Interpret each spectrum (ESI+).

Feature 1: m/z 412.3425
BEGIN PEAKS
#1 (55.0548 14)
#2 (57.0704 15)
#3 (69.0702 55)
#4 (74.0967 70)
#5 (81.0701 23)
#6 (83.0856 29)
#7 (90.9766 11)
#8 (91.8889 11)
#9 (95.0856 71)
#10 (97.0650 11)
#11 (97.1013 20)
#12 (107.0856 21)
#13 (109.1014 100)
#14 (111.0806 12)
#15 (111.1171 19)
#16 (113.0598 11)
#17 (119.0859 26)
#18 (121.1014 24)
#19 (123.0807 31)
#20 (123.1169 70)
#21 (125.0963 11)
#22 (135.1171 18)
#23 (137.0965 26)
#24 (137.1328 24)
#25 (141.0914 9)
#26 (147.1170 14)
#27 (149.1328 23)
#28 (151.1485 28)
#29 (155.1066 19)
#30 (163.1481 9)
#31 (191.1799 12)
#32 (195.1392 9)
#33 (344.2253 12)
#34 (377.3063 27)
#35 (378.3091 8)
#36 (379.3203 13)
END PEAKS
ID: Main product ions: 123.1169 C9H15+, 109.1014 C8H13+, 95.0856 C7H11+, 69.0702 C5H9+. Ion formula C24H46NO4+; adduct and structure open. Confidence 1.00. Retention time: 366 s.

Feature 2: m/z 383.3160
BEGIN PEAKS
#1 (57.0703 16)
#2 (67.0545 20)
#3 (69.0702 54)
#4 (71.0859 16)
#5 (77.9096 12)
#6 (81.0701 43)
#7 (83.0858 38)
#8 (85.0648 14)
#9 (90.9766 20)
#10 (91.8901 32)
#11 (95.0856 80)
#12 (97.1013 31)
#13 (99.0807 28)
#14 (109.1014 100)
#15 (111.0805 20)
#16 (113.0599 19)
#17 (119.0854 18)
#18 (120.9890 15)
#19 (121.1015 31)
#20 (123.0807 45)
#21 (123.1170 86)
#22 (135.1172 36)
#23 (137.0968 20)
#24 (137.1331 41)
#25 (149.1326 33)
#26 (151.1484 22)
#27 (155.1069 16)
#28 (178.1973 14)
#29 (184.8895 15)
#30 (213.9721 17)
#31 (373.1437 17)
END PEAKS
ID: Assigned ions: 137.1331 C10H17+, 123.1170 C9H15+, 109.1014 C8H13+, 95.0856 C7H11+, 81.0701 C6H9+, 69.0702 C5H9+. Ion formula probably C23H43O4+. Confidence 0.81. Retention time: 372 s.

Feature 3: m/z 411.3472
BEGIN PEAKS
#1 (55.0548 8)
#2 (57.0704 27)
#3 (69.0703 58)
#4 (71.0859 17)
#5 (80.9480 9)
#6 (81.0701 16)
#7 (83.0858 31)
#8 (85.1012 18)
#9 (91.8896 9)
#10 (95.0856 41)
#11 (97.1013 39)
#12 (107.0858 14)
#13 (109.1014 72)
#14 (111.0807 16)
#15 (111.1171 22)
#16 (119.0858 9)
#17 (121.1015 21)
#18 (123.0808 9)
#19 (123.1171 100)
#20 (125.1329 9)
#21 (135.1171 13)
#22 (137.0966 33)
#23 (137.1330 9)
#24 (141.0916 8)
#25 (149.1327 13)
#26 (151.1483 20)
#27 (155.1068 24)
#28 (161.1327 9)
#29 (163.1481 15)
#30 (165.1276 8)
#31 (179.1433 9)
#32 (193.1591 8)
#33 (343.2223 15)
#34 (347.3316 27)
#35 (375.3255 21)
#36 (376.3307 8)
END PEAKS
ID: C25H47O4+; most likely C25H46O4 as [M+H]+. No structure assigned. Confidence 0.77. Retention time: 390 s.

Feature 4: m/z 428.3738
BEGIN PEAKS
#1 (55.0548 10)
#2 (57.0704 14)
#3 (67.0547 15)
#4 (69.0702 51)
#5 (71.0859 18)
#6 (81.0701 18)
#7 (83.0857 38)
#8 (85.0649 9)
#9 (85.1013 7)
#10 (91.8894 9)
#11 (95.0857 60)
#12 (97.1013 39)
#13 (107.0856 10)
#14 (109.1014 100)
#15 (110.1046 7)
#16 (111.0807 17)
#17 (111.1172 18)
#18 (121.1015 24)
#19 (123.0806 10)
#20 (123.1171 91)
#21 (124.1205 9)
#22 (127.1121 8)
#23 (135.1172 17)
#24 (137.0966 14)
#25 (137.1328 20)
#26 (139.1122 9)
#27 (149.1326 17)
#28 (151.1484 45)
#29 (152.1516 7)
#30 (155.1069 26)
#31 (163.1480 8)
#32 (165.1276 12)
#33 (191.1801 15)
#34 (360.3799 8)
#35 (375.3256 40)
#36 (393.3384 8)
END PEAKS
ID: Ion formula C25H50NO4+; adduct and structure open. Confidence 1.00. Retention time: 393 s.

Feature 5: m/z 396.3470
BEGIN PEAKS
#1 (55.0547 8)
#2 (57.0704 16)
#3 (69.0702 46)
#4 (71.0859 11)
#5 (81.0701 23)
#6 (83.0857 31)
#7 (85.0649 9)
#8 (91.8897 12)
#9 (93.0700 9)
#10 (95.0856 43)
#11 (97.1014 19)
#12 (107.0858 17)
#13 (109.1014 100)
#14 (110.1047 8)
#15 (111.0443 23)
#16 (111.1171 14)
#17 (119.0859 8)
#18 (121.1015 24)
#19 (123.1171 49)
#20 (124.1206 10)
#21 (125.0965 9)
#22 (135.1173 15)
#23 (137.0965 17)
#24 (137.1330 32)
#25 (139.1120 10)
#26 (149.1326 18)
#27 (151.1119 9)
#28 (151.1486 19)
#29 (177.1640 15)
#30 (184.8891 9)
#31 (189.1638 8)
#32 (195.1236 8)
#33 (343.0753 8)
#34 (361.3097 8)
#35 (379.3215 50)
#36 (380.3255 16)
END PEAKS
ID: Fragments: 379.3215 C24H43O3+, 109.1014 C8H13+. Ion formula C24H46NO3+; adduct and structure open. Confidence 1.00. Retention time: 394 s.

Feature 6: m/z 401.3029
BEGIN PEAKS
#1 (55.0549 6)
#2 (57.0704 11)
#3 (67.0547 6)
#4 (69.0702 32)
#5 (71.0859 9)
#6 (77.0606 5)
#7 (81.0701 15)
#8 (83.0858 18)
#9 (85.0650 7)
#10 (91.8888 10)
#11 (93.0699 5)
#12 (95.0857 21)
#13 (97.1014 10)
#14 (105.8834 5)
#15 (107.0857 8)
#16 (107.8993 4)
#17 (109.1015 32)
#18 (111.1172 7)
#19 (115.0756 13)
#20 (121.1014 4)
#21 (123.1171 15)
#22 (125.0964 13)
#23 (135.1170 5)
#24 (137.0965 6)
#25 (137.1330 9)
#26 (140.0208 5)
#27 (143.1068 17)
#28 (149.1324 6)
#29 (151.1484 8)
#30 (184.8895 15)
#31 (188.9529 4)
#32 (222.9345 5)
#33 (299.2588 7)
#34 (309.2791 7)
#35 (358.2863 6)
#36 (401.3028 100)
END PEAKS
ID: C24H42NaO3+; most likely C24H42O3 as [M+Na]+. No structure assigned. Another ion of the same compound would help confirm this. Confidence 0.90. Retention time: 395 s.

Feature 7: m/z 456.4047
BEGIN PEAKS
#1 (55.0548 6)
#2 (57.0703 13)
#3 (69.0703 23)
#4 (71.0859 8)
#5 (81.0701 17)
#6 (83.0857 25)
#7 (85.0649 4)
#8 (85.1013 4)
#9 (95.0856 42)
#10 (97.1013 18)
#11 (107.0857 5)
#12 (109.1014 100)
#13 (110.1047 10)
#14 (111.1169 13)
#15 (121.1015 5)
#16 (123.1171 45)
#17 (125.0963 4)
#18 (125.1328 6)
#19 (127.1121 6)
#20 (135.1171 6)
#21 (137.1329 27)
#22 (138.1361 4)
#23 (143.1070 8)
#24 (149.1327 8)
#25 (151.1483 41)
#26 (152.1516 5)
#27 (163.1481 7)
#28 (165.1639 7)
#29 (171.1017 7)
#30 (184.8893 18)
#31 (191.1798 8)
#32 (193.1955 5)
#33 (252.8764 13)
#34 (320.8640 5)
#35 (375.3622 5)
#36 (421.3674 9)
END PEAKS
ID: C27H54NO4+; most likely C27H50O4 as [M+NH4]+. No structure assigned. Confidence 0.97. Retention time: 410 s.

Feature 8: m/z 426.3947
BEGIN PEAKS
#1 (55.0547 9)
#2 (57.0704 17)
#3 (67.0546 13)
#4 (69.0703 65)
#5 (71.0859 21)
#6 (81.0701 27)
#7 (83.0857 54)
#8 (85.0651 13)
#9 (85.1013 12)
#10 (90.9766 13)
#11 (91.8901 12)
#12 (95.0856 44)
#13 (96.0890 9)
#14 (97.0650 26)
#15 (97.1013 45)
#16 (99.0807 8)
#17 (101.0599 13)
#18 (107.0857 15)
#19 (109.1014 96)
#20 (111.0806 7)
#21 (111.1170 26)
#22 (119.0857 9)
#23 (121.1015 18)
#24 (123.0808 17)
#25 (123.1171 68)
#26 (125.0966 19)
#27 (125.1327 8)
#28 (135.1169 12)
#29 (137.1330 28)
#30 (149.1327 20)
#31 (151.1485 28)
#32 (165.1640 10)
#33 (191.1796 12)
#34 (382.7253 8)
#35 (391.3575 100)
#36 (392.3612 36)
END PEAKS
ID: Main product ions: 391.3575 C26H47O2+, 109.1014 C8H13+. C26H52NO3+; most likely C26H48O3 as [M+NH4]+. No structure assigned. Confidence 0.94. Retention time: 416 s.

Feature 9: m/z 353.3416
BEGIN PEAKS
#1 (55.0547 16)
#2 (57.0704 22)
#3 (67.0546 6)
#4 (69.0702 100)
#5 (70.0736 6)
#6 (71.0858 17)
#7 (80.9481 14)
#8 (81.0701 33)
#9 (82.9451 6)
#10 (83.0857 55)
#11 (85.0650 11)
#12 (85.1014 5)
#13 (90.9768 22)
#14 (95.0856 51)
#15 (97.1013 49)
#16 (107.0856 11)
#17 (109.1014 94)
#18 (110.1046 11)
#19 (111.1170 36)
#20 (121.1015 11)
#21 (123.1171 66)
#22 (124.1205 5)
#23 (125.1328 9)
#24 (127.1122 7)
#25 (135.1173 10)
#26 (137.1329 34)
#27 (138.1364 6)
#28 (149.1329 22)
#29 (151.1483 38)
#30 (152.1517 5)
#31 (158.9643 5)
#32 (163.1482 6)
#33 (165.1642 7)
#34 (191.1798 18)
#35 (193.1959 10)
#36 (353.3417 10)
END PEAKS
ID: Fragments: 109.1014 C8H13+, 69.0702 C5H9+. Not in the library, but it fragments like FA 22:1 offset by +14.0157 = +CH2. Formula C23H44O2, [M+H]+. Suggests one more CH2 (methylated form or homolog). The link is tentative. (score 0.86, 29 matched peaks). Retention time: 421 s.

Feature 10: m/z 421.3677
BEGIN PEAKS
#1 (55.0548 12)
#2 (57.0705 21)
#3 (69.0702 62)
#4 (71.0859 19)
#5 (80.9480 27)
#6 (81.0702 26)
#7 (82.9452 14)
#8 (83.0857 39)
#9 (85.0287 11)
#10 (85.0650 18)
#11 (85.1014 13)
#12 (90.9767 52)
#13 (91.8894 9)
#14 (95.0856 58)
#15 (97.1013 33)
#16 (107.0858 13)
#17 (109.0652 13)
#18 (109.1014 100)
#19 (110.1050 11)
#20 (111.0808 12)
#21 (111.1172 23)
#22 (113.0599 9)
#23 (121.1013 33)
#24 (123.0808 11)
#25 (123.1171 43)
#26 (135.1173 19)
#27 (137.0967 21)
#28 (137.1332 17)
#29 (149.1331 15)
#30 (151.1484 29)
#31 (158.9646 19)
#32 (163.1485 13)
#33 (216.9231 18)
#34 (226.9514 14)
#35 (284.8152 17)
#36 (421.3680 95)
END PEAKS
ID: Peaks explained: 123.1171 C9H15+, 109.1014 C8H13+, 97.1013 C7H13+, 95.0856 C7H11+, 83.0857 C6H11+, 69.0702 C5H9+. Ion formula C27H49O3+; adduct and structure open. Confidence 0.98. Retention time: 428 s.

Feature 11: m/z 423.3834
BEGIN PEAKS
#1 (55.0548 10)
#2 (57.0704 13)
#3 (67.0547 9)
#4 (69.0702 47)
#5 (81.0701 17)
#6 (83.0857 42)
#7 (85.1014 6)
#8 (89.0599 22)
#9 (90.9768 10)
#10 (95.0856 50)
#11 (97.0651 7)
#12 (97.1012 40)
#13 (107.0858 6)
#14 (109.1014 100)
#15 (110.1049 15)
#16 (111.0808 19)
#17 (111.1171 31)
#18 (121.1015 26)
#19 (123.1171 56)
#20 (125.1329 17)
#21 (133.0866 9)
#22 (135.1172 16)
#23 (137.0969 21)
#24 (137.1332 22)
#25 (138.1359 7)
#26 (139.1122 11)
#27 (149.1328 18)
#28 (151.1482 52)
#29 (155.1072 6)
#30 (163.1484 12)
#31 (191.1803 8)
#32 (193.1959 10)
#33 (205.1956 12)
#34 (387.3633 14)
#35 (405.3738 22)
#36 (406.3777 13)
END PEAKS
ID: Assigned ions: 123.1171 C9H15+, 109.1014 C8H13+. C27H51O3+; most likely C27H50O3 as [M+H]+. No structure assigned. Confidence 0.86. Retention time: 432 s.

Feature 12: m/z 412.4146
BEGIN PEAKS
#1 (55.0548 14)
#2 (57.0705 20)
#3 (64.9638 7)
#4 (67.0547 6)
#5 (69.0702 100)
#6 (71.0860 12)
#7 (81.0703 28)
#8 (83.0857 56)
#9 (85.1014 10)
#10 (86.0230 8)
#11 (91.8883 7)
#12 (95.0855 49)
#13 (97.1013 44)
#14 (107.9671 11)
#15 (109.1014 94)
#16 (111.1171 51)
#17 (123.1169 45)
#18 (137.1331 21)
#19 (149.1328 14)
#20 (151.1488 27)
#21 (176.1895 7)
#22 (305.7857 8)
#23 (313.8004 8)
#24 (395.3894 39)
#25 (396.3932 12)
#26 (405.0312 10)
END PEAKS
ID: Fragments: 123.1169 C9H15+, 111.1171 C8H15+, 109.1014 C8H13+, 95.0855 C7H11+, 83.0857 C6H11+, 69.0702 C5H9+. C26H54NO2+; most likely C26H50O2 as [M+NH4]+. No structure assigned. Confidence 0.92. Retention time: 451 s.

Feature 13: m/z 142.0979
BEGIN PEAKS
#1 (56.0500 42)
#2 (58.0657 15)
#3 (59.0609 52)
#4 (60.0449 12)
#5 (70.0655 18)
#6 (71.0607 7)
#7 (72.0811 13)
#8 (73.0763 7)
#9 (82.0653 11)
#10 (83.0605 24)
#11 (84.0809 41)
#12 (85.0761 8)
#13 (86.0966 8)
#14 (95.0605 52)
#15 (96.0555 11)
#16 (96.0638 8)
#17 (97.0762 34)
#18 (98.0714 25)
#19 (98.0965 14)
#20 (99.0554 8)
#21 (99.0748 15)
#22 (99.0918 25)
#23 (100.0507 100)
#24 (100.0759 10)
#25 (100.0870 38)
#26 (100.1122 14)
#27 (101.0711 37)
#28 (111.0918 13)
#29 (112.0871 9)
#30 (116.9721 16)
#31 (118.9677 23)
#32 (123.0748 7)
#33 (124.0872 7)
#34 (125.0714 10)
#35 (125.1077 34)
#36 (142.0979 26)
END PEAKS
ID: Fragments: 100.0507 C3H6N3O+, 59.0609 C2H7N2+. Ion formula C6H12N3O+; adduct and structure open. Confidence 0.98. Retention time: 459 s.

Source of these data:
Source: Mus musculus
Mass spectrometer: Q Exactive
Treatment: mono-colonized with Prevotella copri
Material: feces
Dataset: Mono-Colonized GF Reporter Mice
Repository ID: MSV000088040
